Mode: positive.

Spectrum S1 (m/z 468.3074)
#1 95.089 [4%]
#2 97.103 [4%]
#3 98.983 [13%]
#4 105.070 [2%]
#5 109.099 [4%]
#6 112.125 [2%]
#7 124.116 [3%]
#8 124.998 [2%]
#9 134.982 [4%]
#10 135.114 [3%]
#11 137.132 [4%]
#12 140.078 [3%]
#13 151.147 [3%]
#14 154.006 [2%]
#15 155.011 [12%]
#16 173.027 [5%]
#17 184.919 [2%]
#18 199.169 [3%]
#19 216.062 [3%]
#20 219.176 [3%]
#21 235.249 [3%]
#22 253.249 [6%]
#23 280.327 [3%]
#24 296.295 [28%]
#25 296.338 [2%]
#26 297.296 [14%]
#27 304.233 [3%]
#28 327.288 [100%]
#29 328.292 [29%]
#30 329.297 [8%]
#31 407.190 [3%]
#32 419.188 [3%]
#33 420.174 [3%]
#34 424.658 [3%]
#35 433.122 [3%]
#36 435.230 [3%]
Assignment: Main product ions: 327.288 C20H39O3+, 296.295 C19H38NO+, 137.132 C10H17+, 98.983 H4O4P+. lysophosphatidylethanolamine; LPE 17:0; C22H46NO7P; [M+H]+. The spectrum gives chain length, not branching or attachment site. It comes off at 6.3 min.

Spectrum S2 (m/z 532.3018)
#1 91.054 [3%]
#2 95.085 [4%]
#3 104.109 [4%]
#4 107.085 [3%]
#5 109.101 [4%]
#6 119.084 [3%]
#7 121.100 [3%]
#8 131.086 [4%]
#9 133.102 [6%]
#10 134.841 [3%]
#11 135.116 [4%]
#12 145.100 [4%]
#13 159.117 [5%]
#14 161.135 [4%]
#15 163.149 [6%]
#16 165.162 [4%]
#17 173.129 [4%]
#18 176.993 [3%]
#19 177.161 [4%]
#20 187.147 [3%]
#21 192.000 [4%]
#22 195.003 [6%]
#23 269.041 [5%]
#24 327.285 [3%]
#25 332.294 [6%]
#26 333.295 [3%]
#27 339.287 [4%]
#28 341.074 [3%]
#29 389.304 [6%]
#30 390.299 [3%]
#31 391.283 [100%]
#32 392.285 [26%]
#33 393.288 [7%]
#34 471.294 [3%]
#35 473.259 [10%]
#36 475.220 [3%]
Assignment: Ion formula C26H47NO8P+; adduct and structure open. Likely class: Glycerophospholipids. Confidence 0.92. It comes off at 6.3 min.

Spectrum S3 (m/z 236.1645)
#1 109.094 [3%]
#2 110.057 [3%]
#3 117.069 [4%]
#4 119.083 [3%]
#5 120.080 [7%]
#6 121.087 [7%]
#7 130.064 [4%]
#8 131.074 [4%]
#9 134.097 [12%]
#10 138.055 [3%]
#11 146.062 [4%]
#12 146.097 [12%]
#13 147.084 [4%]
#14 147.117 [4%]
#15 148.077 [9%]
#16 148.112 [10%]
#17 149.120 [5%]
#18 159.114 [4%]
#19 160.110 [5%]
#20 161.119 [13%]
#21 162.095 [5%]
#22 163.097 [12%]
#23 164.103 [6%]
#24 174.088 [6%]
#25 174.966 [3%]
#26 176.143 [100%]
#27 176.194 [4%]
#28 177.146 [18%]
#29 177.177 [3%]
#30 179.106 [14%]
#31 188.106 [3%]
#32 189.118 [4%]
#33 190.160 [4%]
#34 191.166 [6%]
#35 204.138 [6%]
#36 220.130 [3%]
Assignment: Likely formula C14H21NO2 ([M+H]+, ion C14H22NO2+). Confidence 0.92. It comes off at 6.4 min.

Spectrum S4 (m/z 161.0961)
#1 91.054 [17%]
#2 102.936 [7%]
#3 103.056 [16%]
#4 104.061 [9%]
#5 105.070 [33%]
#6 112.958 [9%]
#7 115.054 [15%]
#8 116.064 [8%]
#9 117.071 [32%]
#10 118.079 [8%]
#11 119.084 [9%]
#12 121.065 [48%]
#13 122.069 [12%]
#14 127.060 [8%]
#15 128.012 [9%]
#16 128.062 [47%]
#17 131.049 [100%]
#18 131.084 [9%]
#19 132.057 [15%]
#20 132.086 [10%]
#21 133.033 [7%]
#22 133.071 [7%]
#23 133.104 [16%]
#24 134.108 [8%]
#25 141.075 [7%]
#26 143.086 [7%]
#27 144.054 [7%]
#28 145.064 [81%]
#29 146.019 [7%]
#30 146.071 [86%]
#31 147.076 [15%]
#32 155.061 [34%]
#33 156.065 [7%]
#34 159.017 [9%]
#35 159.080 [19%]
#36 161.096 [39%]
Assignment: Ion formula C11H13O+; adduct and structure open. Confidence 1.00. It comes off at 6.5 min.

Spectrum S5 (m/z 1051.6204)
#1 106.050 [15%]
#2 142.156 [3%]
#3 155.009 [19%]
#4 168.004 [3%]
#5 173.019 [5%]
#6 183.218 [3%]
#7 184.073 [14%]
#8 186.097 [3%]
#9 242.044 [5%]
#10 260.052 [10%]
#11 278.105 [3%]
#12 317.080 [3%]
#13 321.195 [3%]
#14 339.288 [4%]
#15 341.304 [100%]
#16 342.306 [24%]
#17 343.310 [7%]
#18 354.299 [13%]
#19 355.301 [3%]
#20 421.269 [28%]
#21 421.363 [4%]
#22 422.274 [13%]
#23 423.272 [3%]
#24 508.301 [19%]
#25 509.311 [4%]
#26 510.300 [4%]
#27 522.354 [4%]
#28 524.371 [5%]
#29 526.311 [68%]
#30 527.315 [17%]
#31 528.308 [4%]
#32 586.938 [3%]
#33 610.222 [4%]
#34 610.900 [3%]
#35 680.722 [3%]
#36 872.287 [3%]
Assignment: Ion formula C48H97N2O18P2+; adduct and structure open. Likely class: Glycerophospholipids. Confidence 0.95. It comes off at 6.6 min.

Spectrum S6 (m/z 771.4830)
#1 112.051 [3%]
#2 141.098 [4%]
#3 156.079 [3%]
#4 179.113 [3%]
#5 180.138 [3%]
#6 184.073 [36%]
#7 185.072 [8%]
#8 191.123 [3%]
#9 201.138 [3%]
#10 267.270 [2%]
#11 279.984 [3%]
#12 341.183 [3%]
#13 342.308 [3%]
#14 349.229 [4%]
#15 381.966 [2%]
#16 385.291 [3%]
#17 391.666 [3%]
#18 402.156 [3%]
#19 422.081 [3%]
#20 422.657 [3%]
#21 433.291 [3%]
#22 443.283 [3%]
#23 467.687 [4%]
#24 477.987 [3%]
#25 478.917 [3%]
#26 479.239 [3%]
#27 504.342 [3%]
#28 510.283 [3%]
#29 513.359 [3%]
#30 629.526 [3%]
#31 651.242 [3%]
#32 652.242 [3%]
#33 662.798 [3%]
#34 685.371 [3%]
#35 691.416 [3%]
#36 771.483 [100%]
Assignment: No confident match or formula. It comes off at 6.6 min.

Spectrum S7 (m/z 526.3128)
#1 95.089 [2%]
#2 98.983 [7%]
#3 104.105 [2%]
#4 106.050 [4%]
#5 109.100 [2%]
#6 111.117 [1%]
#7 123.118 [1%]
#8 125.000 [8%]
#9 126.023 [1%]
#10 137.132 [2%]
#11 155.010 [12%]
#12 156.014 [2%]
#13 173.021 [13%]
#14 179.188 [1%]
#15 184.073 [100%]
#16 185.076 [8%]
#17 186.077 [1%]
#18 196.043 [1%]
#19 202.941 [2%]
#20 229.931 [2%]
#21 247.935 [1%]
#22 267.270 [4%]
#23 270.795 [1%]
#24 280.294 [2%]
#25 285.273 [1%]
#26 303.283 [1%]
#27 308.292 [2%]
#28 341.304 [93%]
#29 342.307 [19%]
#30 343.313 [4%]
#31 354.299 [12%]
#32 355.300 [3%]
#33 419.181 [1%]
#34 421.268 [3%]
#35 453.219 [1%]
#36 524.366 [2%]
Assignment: [M+H]+ of LPS 18:0, C24H48NO9P. Confidence 0.94. It comes off at 6.6 min.

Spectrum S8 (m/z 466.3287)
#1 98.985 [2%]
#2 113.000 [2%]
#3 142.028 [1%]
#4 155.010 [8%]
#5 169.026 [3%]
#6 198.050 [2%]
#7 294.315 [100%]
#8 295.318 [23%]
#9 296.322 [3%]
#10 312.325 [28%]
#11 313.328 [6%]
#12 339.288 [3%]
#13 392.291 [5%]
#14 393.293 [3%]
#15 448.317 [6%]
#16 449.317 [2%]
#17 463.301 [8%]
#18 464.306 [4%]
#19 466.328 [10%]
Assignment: Assigned ions: 448.317 C23H47NO5P+, 392.291 C20H43NO4P+, 312.325 C20H42NO+, 294.315 C20H40N+, 155.010 C3H8O5P+. Likely formula C23H48NO6P ([M+H]+, ion C23H49NO6P+). Likely class: Glycerophospholipids. Confidence 0.98. It comes off at 7.0 min.
Ranked candidates for C23H48NO6P [M+H]+: CCCCCCCCC=CCCCCCCCCNCCOP(=O)(O)OCC(O)CO (in silico) 9% | none of these 91%

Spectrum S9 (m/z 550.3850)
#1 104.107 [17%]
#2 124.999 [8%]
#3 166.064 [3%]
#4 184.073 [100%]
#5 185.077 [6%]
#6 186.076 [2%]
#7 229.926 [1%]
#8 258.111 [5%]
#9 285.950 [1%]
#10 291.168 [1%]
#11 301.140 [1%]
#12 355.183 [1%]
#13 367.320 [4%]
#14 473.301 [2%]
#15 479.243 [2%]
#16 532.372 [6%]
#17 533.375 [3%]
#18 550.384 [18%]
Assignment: Fragments: 184.073 C5H15NO4P+, 104.107 C5H14NO+. LPC 20:1, C28H56NO7P, [M+H]+; lysophosphatidylcholine by its class-specific fragments. It comes off at 7.0 min.

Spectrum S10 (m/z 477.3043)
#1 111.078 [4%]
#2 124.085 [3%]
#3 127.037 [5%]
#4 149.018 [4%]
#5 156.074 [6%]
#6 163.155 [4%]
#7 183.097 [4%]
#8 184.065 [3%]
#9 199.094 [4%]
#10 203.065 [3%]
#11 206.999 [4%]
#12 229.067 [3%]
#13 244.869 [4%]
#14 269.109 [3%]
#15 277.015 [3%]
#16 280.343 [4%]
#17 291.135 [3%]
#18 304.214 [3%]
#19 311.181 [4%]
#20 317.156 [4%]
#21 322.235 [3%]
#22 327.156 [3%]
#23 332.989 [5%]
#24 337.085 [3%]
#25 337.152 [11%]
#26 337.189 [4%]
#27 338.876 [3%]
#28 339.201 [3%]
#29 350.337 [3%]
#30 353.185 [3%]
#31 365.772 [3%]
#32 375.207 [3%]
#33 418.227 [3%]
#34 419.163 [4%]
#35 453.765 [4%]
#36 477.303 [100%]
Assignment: Not annotated. It comes off at 7.3 min.

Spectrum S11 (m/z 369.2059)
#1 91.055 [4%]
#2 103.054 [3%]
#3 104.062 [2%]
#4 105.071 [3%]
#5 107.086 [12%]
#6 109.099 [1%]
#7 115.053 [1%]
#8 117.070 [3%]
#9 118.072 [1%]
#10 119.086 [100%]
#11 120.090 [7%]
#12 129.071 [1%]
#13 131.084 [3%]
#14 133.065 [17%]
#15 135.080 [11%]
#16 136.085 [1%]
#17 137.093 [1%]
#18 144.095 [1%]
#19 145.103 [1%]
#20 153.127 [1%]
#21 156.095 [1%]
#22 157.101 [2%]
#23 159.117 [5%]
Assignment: Main product ions: 133.065 C9H9O+, 119.086 C9H11+. Ion formula C23H29O4+; adduct and structure open. Likely class: Benzene and substituted derivatives. Confidence 0.99. It comes off at 7.3 min.
Ranked candidates for C23H28O4 [M+H]+: Cc1ccc(C2OCC3(CO2)COC(c2ccc(C)cc2C)OC3)c(C)c1 6% | Cc1cc(C)cc(C2OCC3(CO2)COC(c2cc(C)cc(C)c2)OC3)c1 5% | Cc1ccc(C2OCC3(CO2)COC(c2ccc(C)c(C)c2)OC3)cc1C (in silico) 5% | Cc1ccc(C)c(C2OCC3(CO2)COC(c2cc(C)ccc2C)OC3)c1 4% | Cc1cccc(C)c1C1OCC2(CO1)COC(c1c(C)cccc1C)OC2 3% | none of these 77%

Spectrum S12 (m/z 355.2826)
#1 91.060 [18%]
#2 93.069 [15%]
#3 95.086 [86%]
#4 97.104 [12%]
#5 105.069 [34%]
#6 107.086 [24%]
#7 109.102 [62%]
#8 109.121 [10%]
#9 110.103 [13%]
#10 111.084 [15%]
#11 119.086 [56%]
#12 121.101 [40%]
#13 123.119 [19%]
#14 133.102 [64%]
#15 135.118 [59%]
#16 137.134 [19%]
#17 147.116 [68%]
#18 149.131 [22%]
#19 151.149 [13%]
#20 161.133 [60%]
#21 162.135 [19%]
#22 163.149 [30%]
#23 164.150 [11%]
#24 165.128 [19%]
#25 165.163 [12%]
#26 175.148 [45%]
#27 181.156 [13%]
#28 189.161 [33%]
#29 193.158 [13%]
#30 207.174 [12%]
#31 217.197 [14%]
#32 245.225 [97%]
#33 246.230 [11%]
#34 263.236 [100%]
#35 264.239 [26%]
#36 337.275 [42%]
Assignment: Likely formula C21H38O4 ([M+H]+, ion C21H39O4+). Likely class: Fatty Acyls. Confidence 0.98. It comes off at 7.6 min.

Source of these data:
Organism or sample type: Homo sapiens
Instrument: maXis
Preparation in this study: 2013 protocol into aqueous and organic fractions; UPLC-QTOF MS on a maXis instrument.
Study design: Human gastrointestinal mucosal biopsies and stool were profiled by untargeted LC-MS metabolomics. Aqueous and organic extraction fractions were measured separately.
Method: organic extract, maXis
Material: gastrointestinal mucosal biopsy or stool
Title: Human dataset
